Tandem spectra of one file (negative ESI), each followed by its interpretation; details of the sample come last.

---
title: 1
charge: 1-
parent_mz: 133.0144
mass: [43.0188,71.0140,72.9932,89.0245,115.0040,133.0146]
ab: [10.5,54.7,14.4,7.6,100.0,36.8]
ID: Malic acid, C4H6O5, [M-H]-, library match (level 2). SMILES O=C(O)CC(O)C(=O)O. Belongs to Hydroxy acids and derivatives. Observed at 17.2 min. Collision energy 77.
Assigned peaks: 133.0146 precursor; 115.0040 C4H3O4- (H2O lost); 89.0245 C3H5O3- (CO2 lost); 72.9932 C2HO3- (C2H4O2 lost); 71.0140 C3H3O2- (CH2O3 lost); 43.0188 C2H3O- (C2H2O4 lost)

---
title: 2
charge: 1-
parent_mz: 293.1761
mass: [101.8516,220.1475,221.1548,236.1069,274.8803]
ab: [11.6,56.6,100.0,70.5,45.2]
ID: The ion is C17H25O4-. Confidence 1.00. Observed at 17.2 min. Collision energy 77.
Assigned peaks: 221.1548 C14H21O2- (C3H4O2 lost); 220.1475 C14H20O2-•

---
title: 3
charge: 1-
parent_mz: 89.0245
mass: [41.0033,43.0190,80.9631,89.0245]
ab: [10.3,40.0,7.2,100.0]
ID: The ion is C3H5O3-. Confidence 1.00. Observed at 17.2 min. Collision energy 77.
Assigned peaks: 89.0245 precursor; 43.0190 C2H3O- (CH2O2 lost); 41.0033 C2HO- (CH4O2 lost)

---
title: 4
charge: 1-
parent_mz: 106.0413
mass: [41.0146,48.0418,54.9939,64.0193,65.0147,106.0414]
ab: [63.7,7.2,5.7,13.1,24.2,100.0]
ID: The ion is C5H4N3-. Confidence 1.00. Observed at 17.2 min. Collision energy 77.
Assigned peaks: 106.0414 precursor; 65.0147 C3HN2- (C2H3N lost); 64.0193 C4H2N- (CH2N2 lost)

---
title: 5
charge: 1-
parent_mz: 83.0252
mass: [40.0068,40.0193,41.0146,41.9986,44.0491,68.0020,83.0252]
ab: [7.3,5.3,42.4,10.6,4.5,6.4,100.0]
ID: Ion C3H3N2O-, likely [M-H]- of C3H4N2O; structure open. Confidence 0.98. Observed at 17.2 min. Collision energy 77.
Ranked candidates for C3H4N2O [M-H]-: N-cyanoacetamide, CC(=O)NC#N: 31%; none of these: 69%
Assigned peaks: 83.0252 precursor; 68.0020 C2N2O-•; 41.9986 CNO- (C2H3N lost); 40.0193 C2H2N- (HNCO lost)

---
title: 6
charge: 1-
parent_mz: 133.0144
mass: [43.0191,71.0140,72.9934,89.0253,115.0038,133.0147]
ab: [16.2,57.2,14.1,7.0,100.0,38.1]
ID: [M-H]-, C4H6O5, O=C(O)CC(O)C(=O)O, Malic acid [level 2]. Compound class: Hydroxy acids and derivatives. Observed at 17.2 min. Collision energy 77.
Assigned peaks: 133.0147 precursor; 115.0038 C4H3O4- (H2O lost); 89.0253 C3H5O3- (CO2 lost); 72.9934 C2HO3- (C2H4O2 lost); 71.0140 C3H3O2- (CH2O3 lost); 43.0191 C2H3O- (C2H2O4 lost)

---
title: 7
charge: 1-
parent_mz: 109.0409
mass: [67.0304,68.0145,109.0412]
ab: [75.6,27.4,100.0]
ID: Ion C5H5N2O-, likely [M-H]- of C5H6N2O; structure open. Confidence 0.98. Observed at 17.3 min. Collision energy 77.
Assigned peaks: 109.0412 precursor; 68.0145 C3H2NO- (C2H3N lost); 67.0304 C3H3N2- (C2H2O lost)

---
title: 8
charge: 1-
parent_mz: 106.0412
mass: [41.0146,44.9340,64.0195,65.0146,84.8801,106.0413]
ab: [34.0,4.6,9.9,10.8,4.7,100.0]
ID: The ion is C5H4N3-. Confidence 1.00. Observed at 17.3 min. Collision energy 77.
Assigned peaks: 106.0413 precursor; 65.0146 C3HN2- (C2H3N lost); 64.0195 C4H2N- (CH2N2 lost)

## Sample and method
Organism: Escherichia coli
Instrument: Thermo Orbitrap Exploris 240
Run details: dose: 4x MIC; time: 4 h; material: bacterial cell pellet; strain: clinical isolate
Study: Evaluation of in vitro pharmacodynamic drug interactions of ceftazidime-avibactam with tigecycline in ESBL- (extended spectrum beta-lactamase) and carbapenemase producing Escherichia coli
